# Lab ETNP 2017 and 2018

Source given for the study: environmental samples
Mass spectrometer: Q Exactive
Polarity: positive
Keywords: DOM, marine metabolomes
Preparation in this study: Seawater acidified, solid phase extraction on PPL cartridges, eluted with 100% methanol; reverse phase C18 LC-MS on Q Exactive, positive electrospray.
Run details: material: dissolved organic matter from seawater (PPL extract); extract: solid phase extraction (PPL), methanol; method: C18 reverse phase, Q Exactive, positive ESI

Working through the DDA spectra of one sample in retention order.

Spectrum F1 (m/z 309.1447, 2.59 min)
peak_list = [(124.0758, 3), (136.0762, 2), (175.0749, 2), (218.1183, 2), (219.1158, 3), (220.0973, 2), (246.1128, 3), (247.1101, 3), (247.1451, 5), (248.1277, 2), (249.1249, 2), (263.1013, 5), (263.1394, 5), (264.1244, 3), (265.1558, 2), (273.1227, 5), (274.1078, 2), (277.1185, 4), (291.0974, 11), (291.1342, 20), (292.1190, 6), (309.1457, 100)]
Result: Composition C15H21N2O5+; not identified further. Estimated probability 0.99.
Fragment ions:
- m/z 124.0758 C7H10NO+
- m/z 136.0762 C8H10NO+
- m/z 175.0749 C11H11O2+
- m/z 218.1183 C13H16NO2+ (C2H5NO3 lost)
- m/z 220.0973 C12H14NO3+ (C3H7NO2 lost)
- m/z 246.1128 C14H16NO3+ (CH5NO2 lost)
- m/z 247.1451 C14H19N2O2+ (CH2O3 lost)
- m/z 248.1277 C14H18NO3+ (CH3NO2 lost)
- m/z 263.1394 C14H19N2O3+ (CH2O2 lost)
- m/z 265.1558 C14H21N2O3+ (CO2 lost)
- m/z 273.1227 C15H17N2O3+ (2 H2O lost)
- m/z 274.1078 C15H16NO4+ (H2O + NH3 lost)
- m/z 277.1185 C14H17N2O4+ (CH4O lost)
- m/z 291.1342 C15H19N2O4+ (H2O lost)
- m/z 292.1190 C15H18NO5+ (NH3 lost)
- m/z 309.1457 C15H21N2O5+ precursor

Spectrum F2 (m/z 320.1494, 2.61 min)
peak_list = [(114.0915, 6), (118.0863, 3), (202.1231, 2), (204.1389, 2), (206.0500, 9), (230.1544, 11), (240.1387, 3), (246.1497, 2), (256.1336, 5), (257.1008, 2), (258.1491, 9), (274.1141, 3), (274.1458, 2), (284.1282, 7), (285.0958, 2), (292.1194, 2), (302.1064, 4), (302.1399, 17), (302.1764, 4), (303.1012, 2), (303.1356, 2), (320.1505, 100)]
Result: C17H22NO5+; most likely C17H21NO5 as [M+H]+. No structure assigned. Estimated probability 0.86.
Fragment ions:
- m/z 114.0915 C6H12NO+
- m/z 118.0863 C5H12NO2+
- m/z 202.1231 C13H16NO+
- m/z 204.1389 C13H18NO+
- m/z 230.1544 C15H20NO+ (C2H2O4 lost)
- m/z 240.1387 C16H18NO+ (CH4O4 lost)
- m/z 246.1497 C15H20NO2+ (C2H2O3 lost)
- m/z 256.1336 C16H18NO2+ (CH2O2 + H2O lost)
- m/z 258.1491 C16H20NO2+ (CH2O3 lost)
- m/z 284.1282 C17H18NO3+ (2 H2O lost)
- m/z 302.1399 C17H20NO4+ (H2O lost)
- m/z 320.1505 C17H22NO5+ precursor

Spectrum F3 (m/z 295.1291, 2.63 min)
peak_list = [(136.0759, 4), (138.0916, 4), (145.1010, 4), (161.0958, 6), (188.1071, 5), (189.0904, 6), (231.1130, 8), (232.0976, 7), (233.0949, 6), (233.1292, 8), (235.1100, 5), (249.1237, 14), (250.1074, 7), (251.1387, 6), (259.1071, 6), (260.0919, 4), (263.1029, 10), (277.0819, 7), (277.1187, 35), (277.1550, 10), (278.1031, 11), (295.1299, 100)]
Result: Composition C14H19N2O5+; not identified further. Estimated probability 1.00.
Fragment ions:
- m/z 136.0759 C8H10NO+
- m/z 138.0916 C8H12NO+
- m/z 145.1010 C11H13+
- m/z 161.0958 C11H13O+
- m/z 188.1071 C12H14NO+
- m/z 189.0904 C12H13O2+
- m/z 231.1130 C13H15N2O2+ (CH2O2 + H2O lost)
- m/z 232.0976 C13H14NO3+ (CH5NO2 lost)
- m/z 233.1292 C13H17N2O2+ (CH2O3 lost)
- m/z 249.1237 C13H17N2O3+ (CH2O2 lost)
- m/z 250.1074 C13H16NO4+ (CH3NO lost)
- m/z 251.1387 C13H19N2O3+ (CO2 lost)
- m/z 259.1071 C14H15N2O3+ (2 H2O lost)
- m/z 260.0919 C14H14NO4+ (H2O + NH3 lost)
- m/z 263.1029 C13H15N2O4+ (CH4O lost)
- m/z 277.1187 C14H17N2O4+ (H2O lost)
- m/z 278.1031 C14H16NO5+ (NH3 lost)
- m/z 295.1299 C14H19N2O5+ precursor

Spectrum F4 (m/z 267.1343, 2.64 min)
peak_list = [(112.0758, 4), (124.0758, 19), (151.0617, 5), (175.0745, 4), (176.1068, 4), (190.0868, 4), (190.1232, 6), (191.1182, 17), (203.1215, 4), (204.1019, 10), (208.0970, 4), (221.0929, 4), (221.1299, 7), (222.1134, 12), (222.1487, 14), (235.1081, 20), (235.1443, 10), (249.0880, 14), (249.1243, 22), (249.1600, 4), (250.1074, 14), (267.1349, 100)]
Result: C13H19N2O4+; most likely C13H18N2O4 as [M+H]+. No structure assigned. Estimated probability 0.85.
Fragment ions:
- m/z 112.0758 C6H10NO+
- m/z 124.0758 C7H10NO+
- m/z 175.0745 C11H11O2+ (C2H8N2O2 lost)
- m/z 176.1068 C11H14NO+ (C2H5NO3 lost)
- m/z 190.0868 C11H12NO2+ (C2H7NO2 lost)
- m/z 190.1232 C12H16NO+ (CH3NO3 lost)
- m/z 191.1182 C11H15N2O+ (C2H4O3 lost)
- m/z 204.1019 C12H14NO2+ (CH5NO2 lost)
- m/z 208.0970 C11H14NO3+ (C2H5NO lost)
- m/z 221.0929 C11H13N2O3+ (C2H6O lost)
- m/z 222.1134 C12H16NO3+ (CH3NO lost)
- m/z 235.1081 C12H15N2O3+ (CH4O lost)
- m/z 249.1243 C13H17N2O3+ (H2O lost)
- m/z 250.1074 C13H16NO4+ (NH3 lost)
- m/z 267.1349 C13H19N2O4+ precursor

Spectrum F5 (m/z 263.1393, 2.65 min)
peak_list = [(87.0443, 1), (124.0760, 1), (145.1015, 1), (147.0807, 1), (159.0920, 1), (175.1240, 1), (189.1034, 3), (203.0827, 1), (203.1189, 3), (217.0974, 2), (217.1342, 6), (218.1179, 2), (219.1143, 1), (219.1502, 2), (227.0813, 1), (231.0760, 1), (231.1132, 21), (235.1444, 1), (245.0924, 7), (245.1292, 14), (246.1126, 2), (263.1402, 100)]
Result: Composition C14H19N2O3+; not identified further. Estimated probability 0.99.
Fragment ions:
- m/z 87.0443 C4H7O2+
- m/z 124.0760 C7H10NO+
- m/z 147.0807 C10H11O+
- m/z 159.0920 C10H11N2+
- m/z 175.1240 C11H15N2+ (C3H4O3 lost)
- m/z 203.1189 C12H15N2O+ (C2H4O2 lost)
- m/z 217.0974 C12H13N2O2+ (C2H6O lost)
- m/z 217.1342 C13H17N2O+ (CH2O2 lost)
- m/z 218.1179 C13H16NO2+ (CH3NO lost)
- m/z 219.1502 C13H19N2O+ (CO2 lost)
- m/z 231.1132 C13H15N2O2+ (CH4O lost)
- m/z 235.1444 C13H19N2O2+ (CO lost)
- m/z 245.1292 C14H17N2O2+ (H2O lost)
- m/z 246.1126 C14H16NO3+ (NH3 lost)
- m/z 263.1402 C14H19N2O3+ precursor

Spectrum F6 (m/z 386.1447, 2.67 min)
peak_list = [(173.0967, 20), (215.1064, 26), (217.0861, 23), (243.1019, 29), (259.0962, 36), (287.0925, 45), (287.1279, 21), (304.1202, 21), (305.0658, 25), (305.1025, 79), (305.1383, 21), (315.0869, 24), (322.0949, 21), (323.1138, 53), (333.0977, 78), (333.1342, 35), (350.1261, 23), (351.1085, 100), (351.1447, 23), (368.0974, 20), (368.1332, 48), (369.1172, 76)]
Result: Composition C17H24NO9+; not identified further. Estimated probability 1.00.
Fragment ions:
- m/z 173.0967 C12H13O+
- m/z 215.1064 C14H15O2+
- m/z 217.0861 C13H13O3+
- m/z 243.1019 C15H15O3+
- m/z 259.0962 C15H15O4+
- m/z 287.0925 C16H15O5+ (CH9NO4 lost)
- m/z 305.0658 C15H13O7+ (C2H11NO2 lost)
- m/z 305.1025 C16H17O6+ (CH7NO3 lost)
- m/z 315.0869 C17H15O6+ (H9NO3 lost)
- m/z 323.1138 C16H19O7+ (CH5NO2 lost)
- m/z 333.0977 C17H17O7+ (2 H2O + NH3 lost)
- m/z 351.1085 C17H19O8+ (H2O + NH3 lost)
- m/z 368.1332 C17H22NO8+ (H2O lost)
- m/z 369.1172 C17H21O9+ (NH3 lost)

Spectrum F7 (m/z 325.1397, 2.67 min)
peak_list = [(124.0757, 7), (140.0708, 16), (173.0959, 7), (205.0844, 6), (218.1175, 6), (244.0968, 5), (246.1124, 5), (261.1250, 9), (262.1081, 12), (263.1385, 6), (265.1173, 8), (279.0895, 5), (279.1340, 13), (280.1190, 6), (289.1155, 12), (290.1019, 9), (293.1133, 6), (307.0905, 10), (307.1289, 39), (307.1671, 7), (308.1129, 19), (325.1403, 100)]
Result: Composition C15H21N2O6+; not identified further. Estimated probability 0.99.
Fragment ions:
- m/z 124.0757 C7H10NO+
- m/z 140.0708 C7H10NO2+
- m/z 173.0959 C12H13O+
- m/z 218.1175 C13H16NO2+
- m/z 244.0968 C14H14NO3+ (CH7NO3 lost)
- m/z 246.1124 C14H16NO3+ (CH5NO3 lost)
- m/z 262.1081 C14H16NO4+ (CH5NO2 lost)
- m/z 263.1385 C14H19N2O3+ (CH2O3 lost)
- m/z 279.1340 C14H19N2O4+ (CH2O2 lost)
- m/z 280.1190 C14H18NO5+ (CH3NO lost)
- m/z 290.1019 C15H16NO5+ (H2O + NH3 lost)
- m/z 293.1133 C14H17N2O5+ (CH4O lost)
- m/z 307.1289 C15H19N2O5+ (H2O lost)
- m/z 308.1129 C15H18NO6+ (NH3 lost)
- m/z 325.1403 C15H21N2O6+ precursor

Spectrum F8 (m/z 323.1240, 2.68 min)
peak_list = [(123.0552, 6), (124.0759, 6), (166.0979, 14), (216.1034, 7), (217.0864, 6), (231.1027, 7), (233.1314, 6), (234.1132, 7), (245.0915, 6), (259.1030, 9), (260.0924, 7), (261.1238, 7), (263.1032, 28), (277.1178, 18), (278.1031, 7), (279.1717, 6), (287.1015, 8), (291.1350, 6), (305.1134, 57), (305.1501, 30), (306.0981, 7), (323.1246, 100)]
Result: Composition C15H19N2O6+; not identified further. Estimated probability 0.99.
Fragment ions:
- m/z 123.0552 C6H7N2O+
- m/z 124.0759 C7H10NO+
- m/z 217.0864 C13H13O3+
- m/z 231.1027 C14H15O3+ (CH4N2O3 lost)
- m/z 234.1132 C13H16NO3+ (C2H3NO3 lost)
- m/z 245.0915 C13H13N2O3+ (C2H6O3 lost)
- m/z 260.0924 C14H14NO4+ (CH5NO2 lost)
- m/z 261.1238 C14H17N2O3+ (CH2O3 lost)
- m/z 263.1032 C13H15N2O4+ (C2H4O2 lost)
- m/z 277.1178 C14H17N2O4+ (CH2O2 lost)
- m/z 278.1031 C14H16NO5+ (CH3NO lost)
- m/z 305.1134 C15H17N2O5+ (H2O lost)
- m/z 306.0981 C15H16NO6+ (NH3 lost)
- m/z 323.1246 C15H19N2O6+ precursor
